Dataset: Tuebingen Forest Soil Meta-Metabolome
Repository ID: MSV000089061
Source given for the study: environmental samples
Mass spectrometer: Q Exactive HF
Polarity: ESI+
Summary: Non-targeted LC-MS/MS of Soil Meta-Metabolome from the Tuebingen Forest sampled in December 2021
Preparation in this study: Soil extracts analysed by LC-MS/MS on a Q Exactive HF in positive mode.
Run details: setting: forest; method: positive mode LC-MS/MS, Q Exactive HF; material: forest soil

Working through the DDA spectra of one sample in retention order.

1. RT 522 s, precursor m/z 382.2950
57.0706 10 C4H9+
74.0970 100 C4H12N+
75.1003 5
230.0964 10
231.0997 2
271.2053 3
289.2160 5 C19H29O2+ loss of C3H11NO2
Ion formula C22H40NO4+; adduct and structure open.

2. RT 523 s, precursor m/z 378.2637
57.0706 5 C4H9+
74.0970 44
81.0704 6 C6H9+
91.0547 4 C7H7+
95.0860 10 C7H11+
105.0701 4 C8H9+
107.0858 5 C8H11+
109.1015 36 C8H13+
121.1013 4
131.0856 7
133.1012 100
134.1047 11
135.1171 4
147.1169 20
151.1118 5 C10H15O+
159.1168 17
161.1328 5 C12H17+
169.1221 14 C10H17O2+
173.1325 70
174.1359 11
185.1324 7 C14H17+ loss of C8H19NO4
187.1483 7 C14H19+ loss of C8H17NO4
213.1639 6 C16H21+ loss of C6H15NO4
230.0964 11
237.1640 8
253.1949 5 C19H25+ loss of C3H11NO4
255.1747 22
255.2106 94 C19H27+ loss of C3H9NO4
256.1781 5
256.2140 22
279.2109 14 C21H27+ loss of CH9NO4
280.2141 4
297.2211 54 C21H29O+ loss of CH7NO3
298.2245 14
315.2318 38 C21H31O2+ loss of CH5NO2
316.2351 11
Ion formula C22H36NO4+; adduct and structure open.

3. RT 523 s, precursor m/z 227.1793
55.0549 7 C4H7+ loss of C13H16
57.0705 9 C4H9+ loss of C13H14
67.0548 7 C5H7+ loss of C12H16
69.0705 10 C5H9+ loss of C12H14
79.0548 5 C6H7+ loss of C11H16
81.0704 8 C6H9+ loss of C11H14
83.0860 3 C6H11+ loss of C11H12
91.0547 7 C7H7+ loss of C10H16
93.0703 6 C7H9+ loss of C10H14
95.0859 11 C7H11+ loss of C10H12
105.0702 10 C8H9+ loss of C9H14
107.0859 4 C8H11+ loss of C9H12
109.1014 4 C8H13+ loss of C9H10
117.0701 18 C9H9+ loss of C8H14
119.0856 8 C9H11+ loss of C8H12
121.1013 5
129.0699 31 C10H9+ loss of C7H14
131.0856 16
133.1012 11
143.0855 28 C11H11+ loss of C6H12
145.1012 28
147.1167 14
157.1012 21 C12H13+ loss of C5H10
159.0808 4
159.1168 25
171.0817 5
171.1167 79 C13H15+ loss of C4H8
172.1201 12
173.1327 13
183.1172 4 C14H15+ loss of C3H8
185.1324 62 C14H17+ loss of C3H6
186.1358 11
187.0752 5
187.1491 4 C14H19+ loss of C3H4
199.1478 7 C15H19+ loss of C2H4
227.1792 100 precursor
Ion formula C17H23+; adduct and structure open.

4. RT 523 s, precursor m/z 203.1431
55.0549 4 C4H7+ loss of C10H12O
67.0549 7 C5H7+ loss of C9H12O
69.0705 12 C5H9+ loss of C9H10O
79.0548 5 C6H7+ loss of C8H12O
81.0704 20 C6H9+ loss of C8H10O
83.0861 4 C6H11+ loss of C8H8O
91.0547 7 C7H7+ loss of C7H12O
93.0703 13 C7H9+ loss of C7H10O
95.0859 19 C7H11+ loss of C7H8O
105.0702 28 C8H9+ loss of C6H10O
107.0495 4 C7H7O+ loss of C7H12
107.0858 15 C8H11+ loss of C6H8O
109.1015 15 C8H13+ loss of C6H6O
117.0700 4 C9H9+ loss of C5H10O
119.0494 7 C8H7O+ loss of C6H12
119.0857 29 C9H11+ loss of C5H8O
121.1014 16
123.1170 11
131.0856 6
133.1013 15
135.1169 9
143.0855 62 C11H11+ loss of C3H8O
144.0886 7
145.1013 9
147.0806 7 C10H11O+ loss of C4H8
147.1168 21
149.1324 8 C11H17+ loss of C3H2O
157.1012 23 C12H13+ loss of C2H6O
159.1169 18
160.0882 6
161.0961 7 C11H13O+ loss of C3H6
161.1325 8 C12H17+ loss of C2H2O
175.1480 5 C13H19+ loss of CO
185.1325 25 C14H17+ loss of H2O
189.1276 5
203.1431 100 precursor
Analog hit: Sclareolide | CC1(C)CCCC2(C)C1CCC1(C)OC(=O)CC12 | [M+H-H2O]+ | delta -30.0470 | -C2H6. That gives C14H19O+. The formula is firmer than the structure.

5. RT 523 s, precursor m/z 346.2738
60.0451 32 C2H6NO+
67.0549 23 C5H7+
69.0705 40 C5H9+
74.0971 24 C4H12N+
81.0704 76 C6H9+
83.0861 22 C6H11+
93.0704 64 C7H9+
95.0859 94 C7H11+
105.0701 35 C8H9+
107.0858 99 C8H11+
109.1015 69 C8H13+
111.0807 24 C7H11O+
119.0857 42 C9H11+
121.1014 63
123.1170 40
131.0856 23
133.1012 56
135.1169 100
137.1326 23 C10H17+
145.1012 37
147.1169 41
149.0961 30
149.1325 39 C11H17+ loss of C11H19NO2
151.1118 34 C10H15O+ loss of C12H21NO
159.1168 54
161.1325 32 C12H17+ loss of C10H19NO2
163.1117 29 C11H15O+ loss of C11H21NO
173.1324 29
177.1276 31 C12H17O+ loss of C10H19NO
187.1482 24 C14H19+ loss of C8H17NO2
215.1790 21 C16H23+ loss of C6H13NO2
269.1893 21
313.0918 24
314.1826 46
316.0787 63
331.1021 75
Ion formula C22H36NO2+; adduct and structure open. Class: Prenol lipids.

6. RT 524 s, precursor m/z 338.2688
55.0549 6 C4H7+
60.0450 100 C2H6NO+
67.0548 57 C5H7+
69.0705 10 C5H9+
79.0548 9 C6H7+
81.0704 65 C6H9+
82.0737 5
83.0860 7 C6H11+
93.0703 16 C7H9+
95.0859 58 C7H11+
96.0891 5
97.1015 4
107.0858 11 C8H11+
109.1014 20 C8H13+
119.0855 4 C9H11+
121.1013 11
123.1169 10
131.0855 7
133.1012 5
135.1167 14
137.1324 8 C10H17+
145.1010 4
147.1167 5
149.0960 15
149.1323 10 C11H17+ loss of C9H19NO3
151.1480 5 C11H19+ loss of C9H17NO3
159.1169 7
161.1322 4
166.1220 4
173.1325 10
174.1360 5
177.1274 4
184.1332 12 C10H18NO2+ loss of C10H18O
243.2104 4 C18H27+ loss of C2H9NO3
279.2310 6
295.2027 7
Ion formula C20H36NO3+; adduct and structure open.

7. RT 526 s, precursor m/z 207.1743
55.0549 5 C4H7+ loss of C10H16O
57.0705 15 C4H9+ loss of C10H14O
67.0548 7 C5H7+ loss of C9H16O
69.0705 20 C5H9+ loss of C9H14O
81.0704 24 C6H9+ loss of C8H14O
83.0496 29 C5H7O+ loss of C9H16
85.0653 7 C5H9O+ loss of C9H14
91.0546 7 C7H7+ loss of C7H16O
93.0703 13 C7H9+ loss of C7H14O
95.0859 26 C7H11+ loss of C7H12O
97.0651 8 C6H9O+ loss of C8H14
105.0701 16 C8H9+ loss of C6H14O
107.0858 18 C8H11+ loss of C6H12O
109.0651 5 C7H9O+ loss of C7H14
109.1014 12 C8H13+ loss of C6H10O
119.0856 14 C9H11+ loss of C5H12O
121.1012 8
123.0805 99 C8H11O+ loss of C6H12
123.1167 8
124.0839 9
133.1012 29
135.1167 6
137.1324 9 C10H17+ loss of C4H6O
147.1167 23
149.1324 11 C11H17+ loss of C3H6O
151.1117 18 C10H15O+ loss of C4H8
161.1324 14 C12H17+ loss of C2H6O
163.1480 5 C12H19+ loss of C2H4O
165.1273 8 C11H17O+ loss of C3H6
167.0854 7
179.0855 5
181.1010 7
189.1636 27 C14H21+ loss of H2O
190.1671 5
194.1089 6
207.1741 100 precursor
Ion formula C14H23O+; adduct and structure open.

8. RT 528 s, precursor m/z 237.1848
55.0549 11 C4H7+ loss of C11H18O2
57.0706 13 C4H9+ loss of C11H16O2
67.0549 9 C5H7+ loss of C10H18O2
69.0705 26 C5H9+ loss of C10H16O2
79.0549 10 C6H7+ loss of C9H18O2
81.0704 48 C6H9+ loss of C9H16O2
83.0861 15 C6H11+ loss of C9H14O2
93.0703 68 C7H9+ loss of C8H16O2
95.0859 41 C7H11+ loss of C8H14O2
97.1016 14 C7H13+ loss of C8H12O2
107.0858 69 C8H11+ loss of C7H14O2
109.1015 32 C8H13+ loss of C7H12O2
121.0650 19 C8H9O+ loss of C7H16O
121.1013 64
123.1170 22
135.0805 21 C9H11O+ loss of C6H14O
135.1168 72
139.0754 39 C8H11O2+ loss of C7H14
145.1012 15
149.0963 13
149.1325 67 C11H17+ loss of C4H8O2
153.0910 24 C9H13O2+ loss of C6H12
159.1168 16
163.1117 70 C11H15O+ loss of C4H10O
164.1153 9
167.1067 16 C10H15O2+ loss of C5H10
177.1273 99 C12H17O+ loss of C3H8O
178.1307 14
181.1222 73 C11H17O2+ loss of C4H8
182.1257 11
191.1794 51 C14H23+ loss of CH2O2
195.1378 100 C12H19O2+ loss of C3H6
196.1412 16
219.1743 51 C15H23O+ loss of H2O
220.1778 10
237.1849 48 precursor
C15H25O2+; most likely C15H24O2 as [M+H]+. No structure assigned.

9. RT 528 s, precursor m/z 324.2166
55.0185 45 C3H3O+
55.0549 18 C4H7+
60.0450 23
67.0549 42 C5H7+
69.0705 28 C5H9+
79.0184 65 C5H3O+
79.0547 27 C6H7+
81.0704 42 C6H9+
83.0496 12 C5H7O+
83.0861 13 C6H11+
91.0547 46 C7H7+
93.0703 41 C7H9+
95.0498 12 C6H7O+
95.0859 34 C7H11+
97.0652 51 C6H9O+
105.0701 20 C8H9+
107.0495 25 C7H7O+
107.0859 27 C8H11+
109.1013 16 C8H13+
117.0700 13 C9H9+
119.0857 31 C9H11+
121.0649 100 C8H9O+
121.1013 47
123.0439 18 C7H7O2+
123.0807 15 C8H11O+
131.0856 31
133.1014 17
137.0959 24 C9H13O+ loss of C9H17NO3
139.0753 20 C8H11O2+ loss of C10H19NO2
145.1013 13
149.0960 38
159.0801 15 C11H11O+ loss of C7H19NO3
165.0911 23 C10H13O2+ loss of C8H17NO2
167.1066 15 C10H15O2+ loss of C8H15NO2
173.0957 14 C12H13O+ loss of C6H17NO3
267.1383 38
Ion formula C18H30NO4+; adduct and structure open.

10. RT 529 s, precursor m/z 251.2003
55.0186 15 C3H3O+ loss of C13H24O
55.0549 15 C4H7+ loss of C12H20O2
57.0706 56 C4H9+ loss of C12H18O2
67.0549 100 C5H7+ loss of C11H20O2
69.0705 26 C5H9+ loss of C11H18O2
71.0498 9 C4H7O+ loss of C12H20O
79.0548 17 C6H7+ loss of C10H20O2
81.0704 100 C6H9+ loss of C10H18O2
83.0861 11 C6H11+ loss of C10H16O2
85.0653 46 C5H9O+ loss of C11H18O
91.0547 10 C7H7+ loss of C9H20O2
93.0703 27 C7H9+ loss of C9H18O2
95.0860 92 C7H11+ loss of C9H16O2
97.0652 27 C6H9O+ loss of C10H18O
107.0859 22 C8H11+ loss of C8H16O2
109.1015 57 C8H13+ loss of C8H14O2
113.0964 14 C7H13O+ loss of C9H14O
121.1014 24
123.1170 23
127.0754 10 C7H11O2+ loss of C9H16
131.0855 9
133.1013 19
135.1169 17
149.1325 10 C11H17+ loss of C5H10O2
155.0855 16
159.1169 11
167.0856 13
181.1013 9
183.1168 12
191.1793 11 C14H23+ loss of C2H4O2
197.1325 39
208.1243 9
209.1324 59
210.1368 12
211.1480 16
251.2021 13 precursor
Ion formula C16H27O2+; adduct and structure open. Class: Fatty Acyls.

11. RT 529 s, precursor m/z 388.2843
57.0706 11 C4H9+
71.0497 3
74.0970 100 C4H12N+
75.1003 4
95.0860 3
107.0858 9 C8H11+
109.1014 3
119.0856 3
121.1014 2
133.1014 3
147.1168 2
175.1481 11 C13H19+
177.1274 5 C12H17O+
193.1586 6 C13H21O+ loss of C11H17NO2
221.1168 8 C13H17O3+ loss of C11H21N
Ion formula C24H38NO3+; adduct and structure open.

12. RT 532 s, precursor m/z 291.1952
55.0186 14 C3H3O+
55.0549 19 C4H7+
67.0549 38 C5H7+
69.0705 37 C5H9+
79.0548 37 C6H7+
81.0705 36 C6H9+
83.0861 11 C6H11+
91.0547 36 C7H7+
93.0704 80 C7H9+ loss of C11H18O3
95.0860 100 C7H11+ loss of C11H16O3
105.0702 30 C8H9+ loss of C10H18O3
107.0495 67 C7H7O+ loss of C11H20O2
107.0859 35 C8H11+ loss of C10H16O3
109.1015 31 C8H13+ loss of C10H14O3
117.0701 15 C9H9+ loss of C9H18O3
119.0858 43 C9H11+ loss of C9H16O3
121.1014 18
123.0807 14 C8H11O+ loss of C10H16O2
131.0857 21
133.1013 25
135.0806 48 C9H11O+ loss of C9H16O2
135.1170 10
137.0962 45 C9H13O+ loss of C9H14O2
143.0856 10 C11H11+ loss of C7H16O3
145.1012 28
147.1169 11
149.0963 19
157.1013 10 C12H13+ loss of C6H14O3
159.1168 13
161.0961 15 C11H13O+ loss of C7H14O2
163.1118 11 C11H15O+ loss of C7H12O2
171.1168 13 C13H15+ loss of C5H12O3
177.0911 28
227.1792 11 C17H23+ loss of CH2O2 + H2O
245.1906 10
291.1941 31 precursor
Level 3: related to FA 18:4;O, with -H2 (-2.0157 Da). Likely C18H26O3, observed as [M+H]+. Likely change: two fewer hydrogens (one more ring or double bond). The formula is firmer than the structure.

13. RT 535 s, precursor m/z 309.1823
55.0549 6 C4H7+
57.0705 9 C4H9+
67.0548 7 C5H7+
69.0705 10 C5H9+
81.0704 16 C6H9+
83.0861 6 C6H11+
93.0703 10 C7H9+
95.0859 24 C7H11+
105.0338 8 C7H5O+
105.0701 7 C8H9+
107.0858 11 C8H11+
109.1014 17 C8H13+
119.0856 7 C9H11+ loss of C10H15NaO2
121.1013 12
123.1168 8
133.1012 8
135.1167 13
143.0853 8 C11H11+ loss of C8H15NaO2
145.1010 7
147.1168 6
149.1327 6 C11H17+ loss of C8H9NaO2
155.0854 8 C12H11+ loss of C7H15NaO2
157.1013 7 C12H13+ loss of C7H13NaO2
159.1165 7
171.1167 6 C13H15+ loss of C6H11NaO2
183.1170 6 C14H15+ loss of C5H11NaO2
191.1792 75 C14H23+ loss of C5H3NaO2
192.1829 13
195.1170 6 C15H15+ loss of C4H11NaO2
197.1327 6 C15H17+ loss of C4H9NaO2
209.1327 6 C16H17+ loss of C3H9NaO2
211.1482 9 C16H19+ loss of C3H7NaO2
223.1117 5
251.1790 6 C19H23+ loss of H3NaO2
253.1945 30
309.1820 100 precursor
Ion formula C19H26NaO2+; adduct and structure open. Another ion of the same compound would help confirm this.

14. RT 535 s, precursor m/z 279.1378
81.0705 1
95.0860 1
235.0756 1 C16H11O2+ loss of C3H8
236.1191 1
261.1262 1
262.1333 1
263.1073 1 C18H15O2+ loss of CH4
264.1142 14 C18H16O2+•
265.1176 3
279.1377 100 precursor
Ion formula C19H19O2+; adduct and structure open.

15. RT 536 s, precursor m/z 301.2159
55.0550 4
69.0705 5 C5H9+
81.0704 7 C6H9+
83.0860 4 C6H11+
93.0704 4
95.0860 7 C7H11+
105.0703 3
107.0860 5 C8H11+ loss of C12H18O2
109.1015 8 C8H13+ loss of C12H16O2
119.0856 5 C9H11+ loss of C11H18O2
121.1012 6
123.1170 6
131.0861 4
133.1013 6
143.0858 3
145.1015 4
147.0805 4
147.1170 5
157.0650 3
159.0802 4 C11H11O+ loss of C9H18O
159.1168 6
171.0805 4 C12H11O+ loss of C8H18O
171.1171 4
173.0958 5 C12H13O+ loss of C8H16O
173.1327 5
185.1324 4
187.1117 100 C13H15O+ loss of C7H14O
188.1151 15
199.1120 10 C14H15O+ loss of C6H14O
199.1467 3
201.1277 6 C14H17O+ loss of C6H12O
213.1272 6 C15H17O+ loss of C5H12O
239.1808 3
257.1900 7 C18H25O+ loss of C2H4O
283.2046 3
301.2155 26 precursor
Ion formula C20H29O2+; adduct and structure open. Class: Prenol lipids.

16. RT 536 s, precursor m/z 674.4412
71.0498 19 C4H7O+
109.1015 18 C8H13+
127.1119 33 C8H15O+
131.0856 17
143.0855 47 C11H11+
145.1013 21
147.1169 16
157.1013 14 C12H13+
169.1011 14 C13H13+
173.1325 54
175.1482 33 C13H19+
183.1168 59 C14H15+
185.1326 51 C14H17+
187.1482 24 C14H19+
197.1325 17 C15H17+
199.1482 25 C15H19+
201.1639 27 C15H21+
219.1379 17 C14H19O2+
241.1950 27 C18H25+
243.2107 17 C18H27+
253.1949 39 C19H25+
255.2105 20 C19H27+
259.2053 29 C18H27O+
265.1947 21 C20H25+
271.2054 100 C19H27O+
272.2089 24
273.2209 32 C19H29O+
287.2007 22 C19H27O2+
299.2001 23 C20H27O2+
309.1848 14 C21H25O2+
311.2003 24 C21H27O2+
330.2427 50 C21H32NO2+
358.2384 16 C22H32NO3+
361.1748 95
376.2483 49 C22H34NO4+
377.2507 17
Ion formula C42H60NO6+; adduct and structure open. Another ion of the same compound would help confirm this.

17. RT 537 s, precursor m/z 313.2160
69.0706 3
81.0705 4
95.0860 6 C7H11+
107.0859 3
109.0651 4
117.0701 3
131.0857 3
133.1013 4
147.0804 6 C10H11O+ loss of C11H18O
147.1167 3
155.0856 14 C12H11+ loss of C9H18O2
159.1169 15
169.1012 6 C13H13+ loss of C8H16O2
171.0806 3
171.1169 4 C13H15+ loss of C8H14O2
173.1325 9
183.1169 7 C14H15+ loss of C7H14O2
185.1323 3
187.1117 44 C13H15O+ loss of C8H14O
188.1151 5
197.1326 10 C15H17+ loss of C6H12O2
199.1117 5 C14H15O+ loss of C7H14O
211.1481 24 C16H19+ loss of C5H10O2
212.1514 4
213.1275 5 C15H17O+ loss of C6H12O
225.1640 3
227.1429 4
239.1431 3
239.1792 4 C18H23+ loss of C3H6O2
253.1949 100 C19H25+ loss of C2H4O2
254.1982 23
267.1742 9 C19H23O+ loss of C2H6O
269.1898 6 C19H25O+ loss of C2H4O
281.1899 3
285.1852 3
313.2164 4 precursor
Ion formula C21H29O2+; adduct and structure open.
Possible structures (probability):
COC(=O)C1(C)CCCC2(C)c3ccc(C(C)C)cc3C(O)CC12 as [M+H-H2O]+ 0.14
COC1CC2C(C)(C(=O)O)CCCC2(C)c2ccc(C(C)C)cc21 as [M+H-H2O]+ 0.04
COC(=O)C12CCCC(C)(C)C1C=Cc1cc(C(C)C)ccc12 as [M+H]+ 0.04
none of these 0.78

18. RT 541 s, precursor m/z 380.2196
55.0185 11 C3H3O+
57.0705 10 C4H9+
69.0341 5 C4H5O+
69.0705 5 C5H9+
74.0970 100 C4H12N+
75.1004 4
81.0704 6 C6H9+
93.0703 4 C7H9+
95.0859 7 C7H11+
105.0700 4 C8H9+
107.0858 7 C8H11+
109.1014 8 C8H13+
119.0493 5 C8H7O+
119.0856 4 C9H11+
121.1012 5
133.1012 6
135.1167 4
145.1012 10
147.0439 30 C9H7O2+
147.1168 4
151.0388 5 C8H7O3+
157.1011 7 C12H13+
159.1165 5
175.1114 5 C12H15O+
179.0701 71 C10H11O3+
187.1119 5 C13H15O+ loss of C9H16NNaO2
199.1120 4
199.1478 7 C15H19+ loss of C7H12NNaO3
215.1428 6 C15H19O+ loss of C7H12NNaO2
217.1586 8 C15H21O+ loss of C7H10NNaO2
230.0962 9
251.1420 4
280.1767 4
339.1929 6 C20H28NaO3+ loss of C2H3N
363.2320 4
365.2086 4
Ion formula C22H31NNaO3+; adduct and structure open. Another ion of the same compound would help confirm this.
